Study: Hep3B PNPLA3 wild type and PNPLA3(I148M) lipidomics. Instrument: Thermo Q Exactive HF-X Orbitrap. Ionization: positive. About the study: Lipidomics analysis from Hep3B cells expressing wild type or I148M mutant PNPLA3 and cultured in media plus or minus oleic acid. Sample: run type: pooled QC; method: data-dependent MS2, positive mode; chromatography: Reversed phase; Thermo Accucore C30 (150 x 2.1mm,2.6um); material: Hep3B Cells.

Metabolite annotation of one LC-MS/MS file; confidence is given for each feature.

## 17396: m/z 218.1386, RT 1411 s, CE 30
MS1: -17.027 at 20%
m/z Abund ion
62.9823 194
76.0016 162
100.0623 166
123.0804 332 C8H11O+ loss of C2H9NO3
141.0908 219 C8H13O2+ loss of C2H7NO2
151.0750 1000 C9H11O2+ loss of CH9NO2
158.1535 313
159.0649 319 C7H11O4+ loss of C3H9N
159.8829 161
183.1013 422 C10H15O3+ loss of H2O + NH3
201.1114 357
Call: Ion formula C10H20NO4+; adduct and structure open.

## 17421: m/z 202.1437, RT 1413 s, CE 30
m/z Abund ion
59.0589 124
83.9364 116
114.0917 191
142.1227 343
149.0963 347 C10H13O+ loss of 2 H2O + NH3
152.1793 127
167.1062 1000 C10H15O2+ loss of H2O + NH3
170.1174 183 C9H16NO2+ loss of CH4O
179.0067 387
185.0810 437
185.1175 158 C10H17O3+ loss of NH3
196.1654 144
Call: Ion formula C10H20NO3+; adduct and structure open.

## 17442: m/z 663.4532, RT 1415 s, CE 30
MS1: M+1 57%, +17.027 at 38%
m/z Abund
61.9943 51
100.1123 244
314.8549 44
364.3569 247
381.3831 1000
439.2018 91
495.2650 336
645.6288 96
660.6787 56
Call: No annotation.

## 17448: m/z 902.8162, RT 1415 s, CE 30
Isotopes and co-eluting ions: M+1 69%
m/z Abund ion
70.0841 125
75.9026 106
78.9671 116
83.0860 155 C6H11+
95.0858 293 C7H11+
97.1016 145 C7H13+
135.1168 232 C10H15+
153.9348 153
155.1017 146
160.9608 126
210.7714 458
210.7841 1000
265.2516 194
275.2654 139
302.7865 377
350.9700 127
501.8630 172
603.5334 792
641.9065 143
759.7309 145
877.2592 156
Call: Lipid: TG 54:3 (C57H104O6, [M+NH4]+).

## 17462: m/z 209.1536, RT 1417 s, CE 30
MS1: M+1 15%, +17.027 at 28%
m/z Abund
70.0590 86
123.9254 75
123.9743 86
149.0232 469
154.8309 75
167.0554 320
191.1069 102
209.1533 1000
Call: Not annotated.

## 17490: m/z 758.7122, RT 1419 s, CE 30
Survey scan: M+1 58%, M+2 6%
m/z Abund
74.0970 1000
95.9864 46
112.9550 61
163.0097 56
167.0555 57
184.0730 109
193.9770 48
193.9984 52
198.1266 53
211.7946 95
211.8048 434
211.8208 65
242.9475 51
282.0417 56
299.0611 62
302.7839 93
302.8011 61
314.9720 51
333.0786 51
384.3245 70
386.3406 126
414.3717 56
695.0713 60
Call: No confident match or formula.

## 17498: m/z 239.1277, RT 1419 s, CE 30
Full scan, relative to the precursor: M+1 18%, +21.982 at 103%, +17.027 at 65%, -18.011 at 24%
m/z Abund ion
57.0343 86 C3H5O+
59.0497 479 C3H7O+
81.9216 70
85.0652 93 C5H9O+
89.0599 279 C4H9O2+
90.9934 72
105.0337 737 C7H5O+
123.1169 88 C9H15+
143.9937 86
149.9903 78
163.0750 1000 C10H11O2+ loss of C3H8O2
214.7920 206
Call: C13H19O4+; most likely C13H18O4 as [M+H]+. No structure assigned.
Structure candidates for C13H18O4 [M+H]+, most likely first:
  2-[2-(2-methoxyethoxy)ethoxy]-1-phenylethanone, COCCOCCOCC(=O)c1ccccc1: 0.14
  1-(2-hydroxypropoxy)propan-2-yl benzoate, CC(O)COCC(C)OC(=O)c1ccccc1: 0.09
  something else: 0.77

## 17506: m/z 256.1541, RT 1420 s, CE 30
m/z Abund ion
54.9269 169
59.0498 261 C3H7O+
79.0874 167
87.9399 174
89.0602 193 C4H9O2+
101.9555 202
144.1382 537
151.8448 196
163.0753 1000 C10H11O2+ loss of C3H11NO2
230.8908 169
Call: Ion formula C13H22NO4+; adduct and structure open. Another ion of the same compound would help confirm this.

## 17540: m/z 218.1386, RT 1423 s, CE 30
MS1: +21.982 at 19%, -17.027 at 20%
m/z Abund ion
62.0001 280
62.9824 270
123.0806 453 C8H11O+ loss of C2H9NO3
141.0906 334 C8H13O2+ loss of C2H7NO2
151.0751 1000 C9H11O2+ loss of CH9NO2
158.1537 368
159.0649 412 C7H11O4+ loss of C3H9N
171.0122 221
183.1013 860 C10H15O3+ loss of H2O + NH3
201.1120 311 C10H17O4+ loss of NH3
Call: Ion formula C10H20NO4+; adduct and structure open.

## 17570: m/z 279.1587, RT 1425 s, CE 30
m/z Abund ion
57.0706 101 C4H9+
79.0345 98
121.1014 116 C9H13+
135.1174 101 C10H15+
149.0230 1000 C8H5O3+
191.0531 100
253.0105 118
Call: C16H23O4+; most likely C16H22O4 as [M+H]+. No structure assigned. Class: Benzene and substituted derivatives.
Structure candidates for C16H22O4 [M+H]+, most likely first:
  Dibutyl phthalate, CCCCOC(=O)c1ccccc1C(=O)OCCCC: 0.29
  Octyl hydrogen phthalate, CCCCCCCCOC(=O)c1ccccc1C(=O)O: 0.05
  Diisobutyl phthalate, CC(C)COC(=O)c1ccccc1C(=O)OCC(C)C: 0.04
  something else: 0.62

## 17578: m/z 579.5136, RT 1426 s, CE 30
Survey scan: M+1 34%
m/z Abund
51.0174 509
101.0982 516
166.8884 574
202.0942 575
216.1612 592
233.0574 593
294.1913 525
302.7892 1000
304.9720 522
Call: Not annotated.

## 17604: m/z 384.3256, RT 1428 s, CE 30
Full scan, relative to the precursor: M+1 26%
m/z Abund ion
62.0065 155
95.8976 110
105.0701 1000 C8H9+
117.0699 486 C9H9+
131.0854 467 C10H11+
139.0518 136
145.1012 193 C11H13+
159.1163 126 C12H15+
216.1392 118 C14H18NO+
221.8786 126
228.2518 108
302.7866 159
355.2987 222
378.7523 126
384.3256 865 C26H42NO+ precursor
Call: Ion formula C26H42NO+; adduct and structure open.

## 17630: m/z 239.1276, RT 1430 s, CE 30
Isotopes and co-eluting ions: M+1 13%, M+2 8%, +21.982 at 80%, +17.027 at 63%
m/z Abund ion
54.9386 89
58.9396 100
59.0497 534 C3H7O+
89.0601 234 C4H9O2+
105.0337 795 C7H5O+
133.0859 94 C6H13O3+
162.1687 104
163.0750 1000 C10H11O2+ loss of C3H8O2
188.9147 75
202.1753 72
214.1948 153
214.2069 313
Call: C13H19O4+; most likely C13H18O4 as [M+H]+. No structure assigned.
Structure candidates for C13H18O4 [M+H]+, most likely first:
  2-[2-(2-methoxyethoxy)ethoxy]-1-phenylethanone, COCCOCCOCC(=O)c1ccccc1: 0.14
  1-(2-hydroxypropoxy)propan-2-yl benzoate, CC(O)COCC(C)OC(=O)c1ccccc1: 0.09
  something else: 0.77

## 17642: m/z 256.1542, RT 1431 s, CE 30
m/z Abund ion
59.0497 236 C3H7O+
73.0290 199 C3H5O2+
105.0335 229 C7H5O+
144.1380 509
158.0034 175
163.0748 1000 C10H11O2+ loss of C3H11NO2
214.7910 391
214.8022 365
Call: Ion formula C13H22NO4+; adduct and structure open. Another ion of the same compound would help confirm this.

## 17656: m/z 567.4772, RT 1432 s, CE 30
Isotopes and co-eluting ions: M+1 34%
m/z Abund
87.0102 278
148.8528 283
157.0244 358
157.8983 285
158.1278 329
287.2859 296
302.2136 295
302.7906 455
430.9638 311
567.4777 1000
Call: Unknown.

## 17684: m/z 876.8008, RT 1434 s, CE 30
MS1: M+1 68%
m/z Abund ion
83.0859 318 C6H11+
95.0859 270 C7H11+
185.9108 265
190.0311 257
214.9165 486
214.9277 888
265.2517 353
284.8749 299
423.8243 303
431.0870 272
577.5175 1000
603.5336 438
Call: [M+NH4]+ of TG 52:2, C55H102O6 (rule-based lipid annotation).

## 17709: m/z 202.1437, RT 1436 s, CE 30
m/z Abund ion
102.0198 151
107.0857 296 C8H11+ loss of C2H9NO3
121.1013 264 C9H13+ loss of CH7NO3
142.0860 129
142.1224 226
149.0296 138
149.0598 154
149.0959 392 C10H13O+ loss of 2 H2O + NH3
167.0703 174
167.1063 1000 C10H15O2+ loss of H2O + NH3
170.1174 167 C9H16NO2+ loss of CH4O
179.0063 420
185.0806 481
185.1174 338 C10H17O3+ loss of NH3
186.8538 126
202.1436 147 C10H20NO3+ precursor
Call: Ion formula C10H20NO3+; adduct and structure open.

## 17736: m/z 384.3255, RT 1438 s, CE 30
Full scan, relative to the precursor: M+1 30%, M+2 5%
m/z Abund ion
60.0438 92 C2H6NO+
105.0701 1000 C8H9+
111.8653 109
117.0698 342 C9H9+
131.0854 395 C10H11+
145.1009 193 C11H13+
162.0286 88
173.1316 91
222.2720 93
355.2982 140
359.6976 95
384.3266 620 C26H42NO+ precursor
Call: Ion formula C26H42NO+; adduct and structure open. May be an in-source fragment.
